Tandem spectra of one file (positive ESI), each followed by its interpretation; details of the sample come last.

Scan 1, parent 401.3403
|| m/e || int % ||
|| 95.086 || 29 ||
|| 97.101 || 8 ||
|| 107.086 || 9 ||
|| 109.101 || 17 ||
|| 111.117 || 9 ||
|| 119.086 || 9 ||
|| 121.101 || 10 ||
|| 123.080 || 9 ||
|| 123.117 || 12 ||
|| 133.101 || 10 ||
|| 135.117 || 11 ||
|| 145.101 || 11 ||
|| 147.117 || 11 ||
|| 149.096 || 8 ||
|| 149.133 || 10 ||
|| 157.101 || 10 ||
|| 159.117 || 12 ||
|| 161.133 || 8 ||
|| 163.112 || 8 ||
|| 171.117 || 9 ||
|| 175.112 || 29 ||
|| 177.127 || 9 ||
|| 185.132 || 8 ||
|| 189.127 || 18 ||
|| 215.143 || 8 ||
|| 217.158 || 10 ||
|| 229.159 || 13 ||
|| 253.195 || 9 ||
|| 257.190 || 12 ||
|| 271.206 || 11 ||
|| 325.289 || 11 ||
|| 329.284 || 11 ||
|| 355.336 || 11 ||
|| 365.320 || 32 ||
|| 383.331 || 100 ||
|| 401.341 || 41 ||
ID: Peaks explained: 383.331 C27H43O+, 365.320 C27H41+, 175.112 C12H15O+, 95.086 C7H11+. Composition C27H45O2+; not identified further. Confidence 1.00. It comes off at 36.2 min.

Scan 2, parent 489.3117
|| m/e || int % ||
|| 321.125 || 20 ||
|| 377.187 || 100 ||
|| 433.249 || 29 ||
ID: Main product ions: 433.249 C25H38O4P+, 377.187 C21H30O4P+, 321.125 C17H22O4P+. C29H46O4P+; most likely C29H45O4P as [M+H]+. No structure assigned. Confidence 0.92. It comes off at 39.4 min.
Candidates for C29H45O4P [M+H]+, with the chance of each: bis(2,4-ditert-butylphenyl) methyl phosphate, COP(=O)(Oc1ccc(C(C)(C)C)cc1C(C)(C)C)Oc1ccc(C(C)(C)C)cc1C(C)(C)C: 0.31; not listed: 0.69

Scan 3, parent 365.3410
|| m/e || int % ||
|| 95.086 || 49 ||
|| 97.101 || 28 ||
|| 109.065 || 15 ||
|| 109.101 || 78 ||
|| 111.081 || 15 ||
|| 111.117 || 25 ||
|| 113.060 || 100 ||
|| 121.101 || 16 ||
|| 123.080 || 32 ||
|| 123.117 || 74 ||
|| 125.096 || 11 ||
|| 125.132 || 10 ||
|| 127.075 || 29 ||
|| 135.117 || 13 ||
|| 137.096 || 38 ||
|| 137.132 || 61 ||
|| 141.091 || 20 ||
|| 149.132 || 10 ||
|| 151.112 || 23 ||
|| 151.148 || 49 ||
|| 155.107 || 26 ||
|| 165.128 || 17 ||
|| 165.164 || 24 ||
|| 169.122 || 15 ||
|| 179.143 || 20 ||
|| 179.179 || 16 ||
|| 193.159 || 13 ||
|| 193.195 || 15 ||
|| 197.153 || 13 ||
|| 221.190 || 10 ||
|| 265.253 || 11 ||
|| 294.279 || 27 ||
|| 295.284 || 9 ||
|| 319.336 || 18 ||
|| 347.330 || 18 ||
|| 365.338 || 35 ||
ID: Peaks explained: 137.132 C10H17+, 123.117 C9H15+, 113.060 C6H9O2+, 109.101 C8H13+. Composition C24H45O2+; not identified further. Confidence 0.96. It comes off at 37.1 min.

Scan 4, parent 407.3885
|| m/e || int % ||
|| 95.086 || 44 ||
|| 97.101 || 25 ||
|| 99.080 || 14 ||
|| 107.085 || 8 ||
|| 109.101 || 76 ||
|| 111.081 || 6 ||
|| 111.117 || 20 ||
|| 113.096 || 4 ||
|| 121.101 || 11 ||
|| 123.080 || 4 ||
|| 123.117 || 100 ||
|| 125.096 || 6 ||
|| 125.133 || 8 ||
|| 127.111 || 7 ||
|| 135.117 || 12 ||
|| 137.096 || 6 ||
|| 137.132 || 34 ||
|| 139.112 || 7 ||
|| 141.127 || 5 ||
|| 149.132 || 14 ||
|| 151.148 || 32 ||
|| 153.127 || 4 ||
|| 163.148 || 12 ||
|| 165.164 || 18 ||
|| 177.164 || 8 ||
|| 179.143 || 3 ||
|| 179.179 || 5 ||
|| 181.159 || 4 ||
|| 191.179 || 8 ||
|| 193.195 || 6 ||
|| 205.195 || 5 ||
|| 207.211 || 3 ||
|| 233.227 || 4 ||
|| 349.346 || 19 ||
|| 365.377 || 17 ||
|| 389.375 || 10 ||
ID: Assigned ions: 123.117 C9H15+, 109.101 C8H13+. C27H51O2+; most likely C27H50O2 as [M+H]+. No structure assigned. Confidence 0.91. It comes off at 35.7 min.

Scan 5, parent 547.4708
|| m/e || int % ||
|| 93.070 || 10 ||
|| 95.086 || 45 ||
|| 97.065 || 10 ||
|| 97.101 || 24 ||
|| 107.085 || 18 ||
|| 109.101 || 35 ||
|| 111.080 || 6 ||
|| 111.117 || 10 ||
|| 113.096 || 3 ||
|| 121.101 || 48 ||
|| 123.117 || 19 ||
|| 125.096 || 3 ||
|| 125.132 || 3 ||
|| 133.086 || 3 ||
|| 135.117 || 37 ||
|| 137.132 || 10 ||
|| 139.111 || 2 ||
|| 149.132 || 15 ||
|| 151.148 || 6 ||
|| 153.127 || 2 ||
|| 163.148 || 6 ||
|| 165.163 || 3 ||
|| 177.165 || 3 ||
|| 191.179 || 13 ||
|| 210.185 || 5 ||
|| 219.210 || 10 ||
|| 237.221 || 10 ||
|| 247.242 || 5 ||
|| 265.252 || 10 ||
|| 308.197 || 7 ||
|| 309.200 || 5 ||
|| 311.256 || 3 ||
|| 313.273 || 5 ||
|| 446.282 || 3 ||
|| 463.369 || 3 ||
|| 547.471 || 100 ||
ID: Composition C35H63O4+; not identified further. Confidence 0.97. It comes off at 41.4 min.

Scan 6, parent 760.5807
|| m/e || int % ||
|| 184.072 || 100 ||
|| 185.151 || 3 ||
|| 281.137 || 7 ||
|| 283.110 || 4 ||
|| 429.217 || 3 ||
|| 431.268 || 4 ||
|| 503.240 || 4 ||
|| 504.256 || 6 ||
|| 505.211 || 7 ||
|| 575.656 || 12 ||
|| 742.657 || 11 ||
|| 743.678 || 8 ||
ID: Level 3: PC 34:1 | C42H82NO8P | [M+H]+. Sum composition; the individual chains are not resolved. It comes off at 36.3 min.

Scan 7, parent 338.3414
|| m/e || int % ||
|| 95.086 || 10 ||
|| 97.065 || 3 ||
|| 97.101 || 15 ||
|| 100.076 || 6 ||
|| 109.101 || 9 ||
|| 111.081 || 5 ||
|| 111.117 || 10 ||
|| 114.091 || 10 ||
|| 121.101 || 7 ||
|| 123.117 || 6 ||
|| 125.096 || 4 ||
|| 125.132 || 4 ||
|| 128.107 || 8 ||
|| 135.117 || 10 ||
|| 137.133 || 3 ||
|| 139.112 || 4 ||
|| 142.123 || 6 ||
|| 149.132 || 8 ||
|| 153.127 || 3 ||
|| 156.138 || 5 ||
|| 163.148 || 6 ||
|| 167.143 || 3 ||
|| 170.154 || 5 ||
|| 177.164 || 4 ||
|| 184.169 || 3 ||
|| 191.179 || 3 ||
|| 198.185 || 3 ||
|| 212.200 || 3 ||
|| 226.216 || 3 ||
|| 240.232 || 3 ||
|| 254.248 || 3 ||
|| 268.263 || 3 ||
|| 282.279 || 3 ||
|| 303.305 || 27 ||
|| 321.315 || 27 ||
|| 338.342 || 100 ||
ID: Main product ions: 321.315 C22H41O+, 303.305 C22H39+, 97.101 C7H13+, 95.086 C7H11+. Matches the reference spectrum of FA 22:1 amide: C22H43NO, ion [M+H]+. It comes off at 41.2 min.

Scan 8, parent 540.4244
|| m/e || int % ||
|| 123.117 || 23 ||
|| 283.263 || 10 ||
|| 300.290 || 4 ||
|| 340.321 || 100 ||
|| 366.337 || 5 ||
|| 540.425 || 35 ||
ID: Fragments: 366.337 C23H44NO2+, 340.321 C21H42NO2+, 300.290 C18H38NO2+, 283.263 C18H35O2+, 123.117 C9H15+. Composition C31H58NO6+; not identified further. Confidence 0.99. It comes off at 35.5 min.

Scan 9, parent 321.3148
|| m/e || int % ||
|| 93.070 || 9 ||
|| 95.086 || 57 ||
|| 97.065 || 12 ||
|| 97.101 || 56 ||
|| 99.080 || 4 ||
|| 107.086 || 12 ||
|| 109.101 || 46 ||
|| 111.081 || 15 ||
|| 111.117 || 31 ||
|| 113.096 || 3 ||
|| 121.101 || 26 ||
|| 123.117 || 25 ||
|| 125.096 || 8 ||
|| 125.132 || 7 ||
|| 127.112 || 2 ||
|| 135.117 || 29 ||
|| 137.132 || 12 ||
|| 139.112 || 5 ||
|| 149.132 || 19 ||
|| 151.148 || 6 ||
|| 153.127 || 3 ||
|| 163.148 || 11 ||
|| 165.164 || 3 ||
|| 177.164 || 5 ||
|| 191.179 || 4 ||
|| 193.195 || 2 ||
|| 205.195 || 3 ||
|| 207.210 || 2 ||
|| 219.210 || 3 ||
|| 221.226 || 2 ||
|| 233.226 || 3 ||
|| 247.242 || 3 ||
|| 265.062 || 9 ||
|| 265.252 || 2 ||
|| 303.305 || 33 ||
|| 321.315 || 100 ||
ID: Fragments: 97.101 C7H13+, 95.086 C7H11+. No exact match. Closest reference: Lactobacillic acid, CCCCCCC1CC1CCCCCCCCCC(=O)O ([M+H-H2O]+ 279.2682), shifted by +42.0470 (+C3H6). That gives C22H41O+. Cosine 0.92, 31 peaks. It comes off at 39.3 min.

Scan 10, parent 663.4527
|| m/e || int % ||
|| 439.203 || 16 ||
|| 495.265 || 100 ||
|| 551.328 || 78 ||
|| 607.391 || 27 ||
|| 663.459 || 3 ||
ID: Fragment formulas: 551.328 C34H48O4P+, 495.265 C30H40O4P+. [M+H]+ of Tris(2,4-di-tert-butylphenyl)phosphate (C42H63O4P); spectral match. c1c(C(C)(C)C)ccc(OP(=O)(Oc2ccc(C(C)(C)C)cc2C(C)(C)C)Oc2ccc(C(C)(C)C)cc2C(C)(C)C)c1C(C)(C)C. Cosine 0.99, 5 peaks. It comes off at 38.3 min.

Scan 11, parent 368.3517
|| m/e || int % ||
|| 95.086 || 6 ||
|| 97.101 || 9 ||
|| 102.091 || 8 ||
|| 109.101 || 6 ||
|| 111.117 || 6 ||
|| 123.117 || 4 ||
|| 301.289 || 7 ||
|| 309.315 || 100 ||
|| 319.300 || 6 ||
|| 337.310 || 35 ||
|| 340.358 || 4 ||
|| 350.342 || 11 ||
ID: Assigned ions: 337.310 C22H41O2+, 309.315 C21H41O+. C23H46NO2+; most likely C23H45NO2 as [M+H]+. No structure assigned. Confidence 0.86. It comes off at 33.6 min.

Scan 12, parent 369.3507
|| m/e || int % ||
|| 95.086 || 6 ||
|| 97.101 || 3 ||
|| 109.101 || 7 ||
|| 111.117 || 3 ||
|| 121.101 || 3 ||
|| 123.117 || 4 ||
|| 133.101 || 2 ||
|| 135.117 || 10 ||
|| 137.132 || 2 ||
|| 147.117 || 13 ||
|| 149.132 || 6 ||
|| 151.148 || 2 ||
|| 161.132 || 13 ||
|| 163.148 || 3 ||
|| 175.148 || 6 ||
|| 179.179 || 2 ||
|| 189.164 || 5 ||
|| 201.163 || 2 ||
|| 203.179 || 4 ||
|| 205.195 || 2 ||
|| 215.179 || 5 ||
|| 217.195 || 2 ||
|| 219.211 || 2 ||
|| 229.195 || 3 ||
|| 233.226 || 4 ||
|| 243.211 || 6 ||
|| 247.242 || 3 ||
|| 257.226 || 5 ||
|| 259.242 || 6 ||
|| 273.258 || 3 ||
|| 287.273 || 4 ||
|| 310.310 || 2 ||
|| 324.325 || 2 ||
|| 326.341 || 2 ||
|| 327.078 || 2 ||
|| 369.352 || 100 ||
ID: Peaks explained: 259.242 C19H31+, 161.132 C12H17+, 147.117 C11H15+, 135.117 C10H15+, 109.101 C8H13+, 95.086 C7H11+. Composition C27H45+; not identified further. Confidence 1.00. It comes off at 36.2 min.

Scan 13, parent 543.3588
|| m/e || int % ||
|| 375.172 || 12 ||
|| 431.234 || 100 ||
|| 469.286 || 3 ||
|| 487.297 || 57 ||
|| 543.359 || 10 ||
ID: Assigned ions: 487.297 C29H44O4P+, 431.234 C25H36O4P+, 375.172 C21H28O4P+. C33H52O4P+; most likely C33H51O4P as [M+H]+. No structure assigned. Confidence 0.91. It comes off at 39.5 min.
Candidates for C33H51O4P [M+H]+, with the chance of each: CCC(C)OP1(=O)Oc2c(cc(C(C)(C)C)cc2C(C)(C)C)Cc2cc(C(C)(C)C)cc(C(C)(C)C)c2O1: 0.14; not listed: 0.86

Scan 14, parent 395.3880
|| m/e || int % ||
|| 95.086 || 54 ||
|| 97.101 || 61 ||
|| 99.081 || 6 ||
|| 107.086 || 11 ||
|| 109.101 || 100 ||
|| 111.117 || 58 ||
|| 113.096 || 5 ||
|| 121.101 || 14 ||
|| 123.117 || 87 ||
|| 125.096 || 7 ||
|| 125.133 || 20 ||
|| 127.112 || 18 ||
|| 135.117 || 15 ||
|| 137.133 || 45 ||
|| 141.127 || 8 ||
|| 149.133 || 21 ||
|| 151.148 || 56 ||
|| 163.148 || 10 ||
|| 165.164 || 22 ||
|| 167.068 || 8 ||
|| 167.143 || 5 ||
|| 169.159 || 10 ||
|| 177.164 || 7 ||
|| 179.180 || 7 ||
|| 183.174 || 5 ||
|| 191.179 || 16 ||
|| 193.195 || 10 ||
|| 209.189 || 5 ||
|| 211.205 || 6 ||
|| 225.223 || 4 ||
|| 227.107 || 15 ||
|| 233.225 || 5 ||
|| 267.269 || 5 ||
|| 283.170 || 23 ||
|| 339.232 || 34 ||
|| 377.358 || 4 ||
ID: Fragments: 123.117 C9H15+, 109.101 C8H13+. C26H51O2+; most likely C26H50O2 as [M+H]+. No structure assigned. Confidence 0.80. It comes off at 34.5 min.

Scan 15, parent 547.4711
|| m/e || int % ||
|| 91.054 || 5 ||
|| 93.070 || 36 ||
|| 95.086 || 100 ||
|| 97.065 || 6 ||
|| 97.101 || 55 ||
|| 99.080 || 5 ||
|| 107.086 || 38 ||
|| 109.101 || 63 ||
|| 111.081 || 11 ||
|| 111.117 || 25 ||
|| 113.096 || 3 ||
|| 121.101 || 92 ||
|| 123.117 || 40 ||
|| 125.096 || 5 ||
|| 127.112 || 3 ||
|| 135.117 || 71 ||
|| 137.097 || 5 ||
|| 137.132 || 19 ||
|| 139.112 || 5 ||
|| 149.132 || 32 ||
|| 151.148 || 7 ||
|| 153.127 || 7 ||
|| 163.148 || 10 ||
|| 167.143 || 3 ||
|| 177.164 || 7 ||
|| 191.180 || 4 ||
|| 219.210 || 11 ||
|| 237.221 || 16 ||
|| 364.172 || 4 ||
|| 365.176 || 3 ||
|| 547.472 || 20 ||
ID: Assigned ions: 121.101 C9H13+, 95.086 C7H11+. Composition C35H63O4+; not identified further. Confidence 0.97. It comes off at 38.5 min.

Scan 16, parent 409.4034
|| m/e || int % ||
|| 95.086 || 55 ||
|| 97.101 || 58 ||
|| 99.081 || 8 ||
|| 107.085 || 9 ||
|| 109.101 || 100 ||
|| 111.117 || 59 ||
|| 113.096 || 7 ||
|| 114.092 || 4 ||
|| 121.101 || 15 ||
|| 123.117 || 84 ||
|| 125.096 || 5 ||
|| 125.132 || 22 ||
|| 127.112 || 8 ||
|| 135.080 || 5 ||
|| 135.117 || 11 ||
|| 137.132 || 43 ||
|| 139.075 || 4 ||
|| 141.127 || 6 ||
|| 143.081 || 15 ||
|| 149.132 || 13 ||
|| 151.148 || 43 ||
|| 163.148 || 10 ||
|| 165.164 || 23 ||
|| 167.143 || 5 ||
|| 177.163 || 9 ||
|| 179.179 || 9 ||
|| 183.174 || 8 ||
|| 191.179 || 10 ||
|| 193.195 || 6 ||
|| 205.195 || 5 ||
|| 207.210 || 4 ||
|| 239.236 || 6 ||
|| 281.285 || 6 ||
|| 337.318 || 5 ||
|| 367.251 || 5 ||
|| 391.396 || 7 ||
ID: Fragment formulas: 123.117 C9H15+, 111.117 C8H15+, 109.101 C8H13+. C27H53O2+; most likely C27H52O2 as [M+H]+. No structure assigned. Confidence 0.94. It comes off at 36.9 min.

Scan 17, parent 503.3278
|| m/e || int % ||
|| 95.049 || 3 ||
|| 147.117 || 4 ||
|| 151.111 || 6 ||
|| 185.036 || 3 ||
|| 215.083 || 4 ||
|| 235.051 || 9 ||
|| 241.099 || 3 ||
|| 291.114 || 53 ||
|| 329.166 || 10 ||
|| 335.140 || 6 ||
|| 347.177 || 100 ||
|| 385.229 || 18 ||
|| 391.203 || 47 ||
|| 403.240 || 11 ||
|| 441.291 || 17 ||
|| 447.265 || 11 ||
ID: Peaks explained: 447.265 C26H40O4P+, 403.240 C24H36O3P+, 391.203 C22H32O4P+, 347.177 C20H28O3P+, 291.114 C16H20O3P+, 235.051 C12H12O3P+. C30H48O4P+; most likely C30H47O4P as [M+H]+. No structure assigned. Class: Benzene and substituted derivatives. Confidence 0.95. It comes off at 34.7 min.
Candidates for C30H47O4P [M+H]+, with the chance of each: bis(2,4-ditert-butylphenyl) 2-hydroxyethyl phosphite, CC(C)(C)c1ccc(OP(OCCO)Oc2ccc(C(C)(C)C)cc2C(C)(C)C)c(C(C)(C)C)c1: 0.42; not listed: 0.58

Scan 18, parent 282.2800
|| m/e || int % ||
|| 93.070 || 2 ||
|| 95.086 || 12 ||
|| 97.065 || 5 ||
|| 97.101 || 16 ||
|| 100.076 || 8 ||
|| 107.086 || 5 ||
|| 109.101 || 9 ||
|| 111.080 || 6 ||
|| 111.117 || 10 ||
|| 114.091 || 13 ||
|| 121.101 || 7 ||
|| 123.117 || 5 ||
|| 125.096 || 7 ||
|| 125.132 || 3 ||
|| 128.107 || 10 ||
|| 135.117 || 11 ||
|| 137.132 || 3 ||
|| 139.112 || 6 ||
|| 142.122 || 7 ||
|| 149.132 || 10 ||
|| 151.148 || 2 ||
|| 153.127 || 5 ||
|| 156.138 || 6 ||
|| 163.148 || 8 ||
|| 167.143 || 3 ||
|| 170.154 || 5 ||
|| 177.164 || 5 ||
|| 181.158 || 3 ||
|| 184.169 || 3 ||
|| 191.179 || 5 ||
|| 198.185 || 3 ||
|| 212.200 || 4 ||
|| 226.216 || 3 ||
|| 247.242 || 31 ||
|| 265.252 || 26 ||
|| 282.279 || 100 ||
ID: Fragment formulas: 265.252 C18H33O+, 247.242 C18H31+, 135.117 C10H15+, 114.091 C6H12NO+, 97.101 C7H13+, 95.086 C7H11+. C18H35NO, seen as [M+H]+: FA 18:1 amide. It comes off at 39.6 min.

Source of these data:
Organism or sample type: Homo sapiens
Acquired on: LTQ Orbitrap Velos
Study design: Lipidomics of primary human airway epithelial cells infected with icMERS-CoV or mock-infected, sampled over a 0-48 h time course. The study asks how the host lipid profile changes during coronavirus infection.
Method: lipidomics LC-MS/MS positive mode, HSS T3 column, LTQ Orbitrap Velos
Material: primary human airway epithelial cells
Time: 0 h
Treatment: icMERS-CoV infection
Dataset: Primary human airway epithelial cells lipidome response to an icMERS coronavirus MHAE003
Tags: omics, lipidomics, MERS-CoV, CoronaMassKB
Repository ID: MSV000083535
